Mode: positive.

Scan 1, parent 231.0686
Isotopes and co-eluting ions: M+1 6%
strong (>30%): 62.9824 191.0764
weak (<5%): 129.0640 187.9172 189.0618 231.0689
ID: No annotation. Elutes at 12.9 min. CE 35.

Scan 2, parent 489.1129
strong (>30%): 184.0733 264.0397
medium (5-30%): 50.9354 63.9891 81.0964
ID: Composition C14H27N4O11P2+; not identified further. Likely class: Pyrimidine nucleotides. Elutes at 8.2 min. CE 35.
Assigned peaks: m/z 184.0733 C5H15NO4P+

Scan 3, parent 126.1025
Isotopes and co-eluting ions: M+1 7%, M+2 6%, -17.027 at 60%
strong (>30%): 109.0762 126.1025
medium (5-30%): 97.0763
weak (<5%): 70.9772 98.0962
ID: Composition C6H12N3+; not identified further. Elutes at 10.8 min. CE 35.
Assigned peaks: m/z 126.1025 precursor | m/z 109.0762 C6H9N2+ loss of NH3 | m/z 97.0763 C5H9N2+ loss of CH3N
Ranked candidates for C6H11N3 [M+H]+: 4-Methylhistamine, Cc1[nH]cnc1CCN, p=0.16 | 1-Methylhistamine, Cn1cnc(CCN)c1, p=0.14 | not listed, p=0.70

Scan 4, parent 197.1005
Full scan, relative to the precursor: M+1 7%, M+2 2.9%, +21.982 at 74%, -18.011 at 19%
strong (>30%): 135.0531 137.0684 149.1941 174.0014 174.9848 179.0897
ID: Composition C6H14N4NaO2+; not identified further. Elutes at 13.6 min. CE 35.
Assigned peaks: m/z 179.0897 C6H12N4NaO+ loss of H2O | m/z 137.0684 C5H10N2NaO+ loss of CH4N2O | m/z 135.0531 C5H8N2NaO+ loss of CH6N2O
Ranked candidates for C6H14N4O2 [M+Na]+: Arginine, NC(N)=NCCCC(N)C(=O)O, p=0.18 | not listed, p=0.82

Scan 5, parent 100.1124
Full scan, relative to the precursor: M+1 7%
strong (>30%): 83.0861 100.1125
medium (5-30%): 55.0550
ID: Composition C6H14N+; not identified further. Likely class: Organonitrogen compounds. Elutes at 8.6 min. CE 35.
Assigned peaks: m/z 100.1125 precursor | m/z 83.0861 C6H11+ loss of NH3 | m/z 55.0550 C4H7+ loss of C2H7N

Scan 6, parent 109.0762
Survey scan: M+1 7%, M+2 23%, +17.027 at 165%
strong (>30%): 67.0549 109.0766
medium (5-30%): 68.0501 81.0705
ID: C6H9N2+; most likely C6H8N2 as [M+H]+. No structure assigned. Likely class: Diazines. Elutes at 10.9 min. CE 35.
Assigned peaks: m/z 109.0766 precursor | m/z 68.0501 C4H6N+ loss of C2H3N | m/z 67.0549 C5H7+ loss of CH2N2
Ranked candidates for C6H8N2 [M+H]+: 2,6-dimethylpyrazine, Cc1cncc(C)n1, p=0.35 | 2,4-dimethylpyrimidine, Cc1ccnc(C)n1, p=0.07 | 2,5-dimethylpyrazine, Cc1cnc(C)cn1, p=0.06 | 2,3-dimethylpyrazine, Cc1nccnc1C, p=0.03 | not listed, p=0.49

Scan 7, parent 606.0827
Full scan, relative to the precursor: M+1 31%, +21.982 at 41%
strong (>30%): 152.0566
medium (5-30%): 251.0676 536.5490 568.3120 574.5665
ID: Guanosine diphosphate mannose, Nc1nc2c(ncn2C2OC(COP(=O)(O)OP(=O)(O)OC3OC(CO)C(O)C(O)C3O)C(O)C2O)c(=O)[nH]1 or a close isomer (C16H25N5O16P2, [M+H]+). Likely class: Purine nucleotides. Elutes at 10.5 min. CE 35.
Assigned peaks: m/z 152.0566 C5H6N5O+
Ranked candidates for C16H25N5O16P2 [M+H]+: Guanosine diphosphate mannose, Nc1nc2c(ncn2C2OC(COP(=O)(O)OP(=O)(O)OC3OC(CO)C(O)C(O)C3O)C(O)C2O)c(=O)[nH]1, p=0.44 | Nc1nc2c(ncn2C2OC(COP(=O)(OC(CO)C(O)C(O)C(O)C=O)OP(=O)(O)O)C(O)C2O)c(=O)[nH]1, p=0.12 | Nc1nc2c(ncn2C2OC(C(OP(=O)(O)OP(=O)(O)O)C3OC(CO)C(O)C(O)C3O)C(O)C2O)c(=O)[nH]1, p=0.06 | Nc1nc2c(ncn2C2OC(COP(=O)(O)OP(=O)(O)OC3(CO)OC(CO)C(O)C3O)C(O)C2O)c(=O)[nH]1, p=0.03 | Nc1nc2c(ncn2C2OC(COP(=O)(OP(=O)(O)O)C3(CO)OC(O)C(O)C(O)C3O)C(O)C2O)c(=O)[nH]1, p=0.03 | not listed, p=0.32

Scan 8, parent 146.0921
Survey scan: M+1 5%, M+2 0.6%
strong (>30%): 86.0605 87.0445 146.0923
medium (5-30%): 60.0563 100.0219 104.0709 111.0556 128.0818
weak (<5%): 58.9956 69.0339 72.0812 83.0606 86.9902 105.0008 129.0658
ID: C5H12N3O2+; most likely C5H11N3O2 as [M+H]+. No structure assigned. Likely class: Carboxylic acids and derivatives. Elutes at 7.5 min. CE 35.
Assigned peaks: m/z 146.0923 precursor | m/z 129.0658 C5H9N2O2+ loss of NH3 | m/z 128.0818 C5H10N3O+ loss of H2O | m/z 111.0556 C5H7N2O+ loss of H2O + NH3 | m/z 104.0709 C4H10NO2+ loss of CH2N2 | m/z 87.0445 C4H7O2+ loss of CH5N3 | m/z 86.0605 C4H8NO+ loss of CH4N2O
Ranked candidates for C5H11N3O2 [M+H]+: 4-guanidinobutanoic acid, NC(N)=NCCCC(=O)O, p=0.30 | 4-(hydrazinylmethylideneamino)butanoic acid, NN=CNCCCC(=O)O, p=0.30 | not listed, p=0.40

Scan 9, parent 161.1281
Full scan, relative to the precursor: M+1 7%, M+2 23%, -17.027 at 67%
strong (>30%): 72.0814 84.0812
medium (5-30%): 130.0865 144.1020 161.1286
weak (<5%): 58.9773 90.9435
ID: Composition C7H17N2O2+; not identified further. Likely class: Carboxylic acids and derivatives. Elutes at 12.1 min. CE 35.
Assigned peaks: m/z 161.1286 precursor | m/z 144.1020 C7H14NO2+ loss of NH3 | m/z 130.0865 C6H12NO2+ loss of CH5N | m/z 84.0812 C5H10N+ loss of C2H7NO2 | m/z 72.0814 C4H10N+ loss of C3H7NO2

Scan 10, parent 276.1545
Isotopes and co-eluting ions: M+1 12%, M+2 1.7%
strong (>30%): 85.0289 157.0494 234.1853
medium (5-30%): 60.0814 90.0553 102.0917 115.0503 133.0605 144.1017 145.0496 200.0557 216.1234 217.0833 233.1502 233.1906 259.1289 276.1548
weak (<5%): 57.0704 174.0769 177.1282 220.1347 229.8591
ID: Composition C11H22N3O5+; not identified further. Elutes at 6.5 min. CE 35.
Assigned peaks: m/z 276.1548 precursor | m/z 259.1289 C11H19N2O5+ loss of NH3 | m/z 233.1502 C10H21N2O4+ loss of HNCO | m/z 216.1234 C10H18NO4+ loss of CH4N2O | m/z 157.0494 C7H9O4+ loss of C4H13N3O | m/z 145.0496 C6H9O4+ loss of C5H13N3O | m/z 144.1017 C7H14NO2+ loss of C4H8N2O3 | m/z 133.0605 C4H9N2O3+ loss of C7H13NO2 | m/z 115.0503 C4H7N2O2+ loss of C7H15NO3 | m/z 102.0917 C5H12NO+ loss of C6H10N2O4 | m/z 90.0553 C3H8NO2+ loss of C8H14N2O3 | m/z 85.0289 C4H5O2+ loss of C7H17N3O3 | m/z 60.0814 C3H10N+

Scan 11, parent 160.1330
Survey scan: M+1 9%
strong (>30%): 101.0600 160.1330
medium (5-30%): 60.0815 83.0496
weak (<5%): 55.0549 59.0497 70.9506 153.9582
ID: Composition C8H18NO2+; not identified further. Elutes at 6.4 min. CE 35.
Assigned peaks: m/z 160.1330 precursor | m/z 101.0600 C5H9O2+ loss of C3H9N | m/z 83.0496 C5H7O+ loss of C3H11NO | m/z 60.0815 C3H10N+ loss of C5H8O2

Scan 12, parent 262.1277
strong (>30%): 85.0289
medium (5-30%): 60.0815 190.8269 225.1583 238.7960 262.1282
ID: CAR 4:1;O2, C11H19NO6, [M+H]+; acylcarnitine by its class-specific fragments. Elutes at 6.0 min. CE 35.
Assigned peaks: m/z 262.1282 precursor | m/z 85.0289 C4H5O2+ loss of C7H15NO4 | m/z 60.0815 C3H10N+

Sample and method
Sample origin: Mus musculus
Instrument: Thermo Q Exactive Orbitrap
Study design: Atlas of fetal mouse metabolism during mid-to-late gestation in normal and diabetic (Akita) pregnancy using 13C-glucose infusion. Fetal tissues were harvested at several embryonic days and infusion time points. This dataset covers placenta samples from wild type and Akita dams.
Sample metadata: method: HILIC, polarity switching, 13C-glucose tracing; genotype: wild type; material: placenta; chromatography: HILIC; SeQuant ZIC-HILIC (150 x 2.1mm,5um)
Study: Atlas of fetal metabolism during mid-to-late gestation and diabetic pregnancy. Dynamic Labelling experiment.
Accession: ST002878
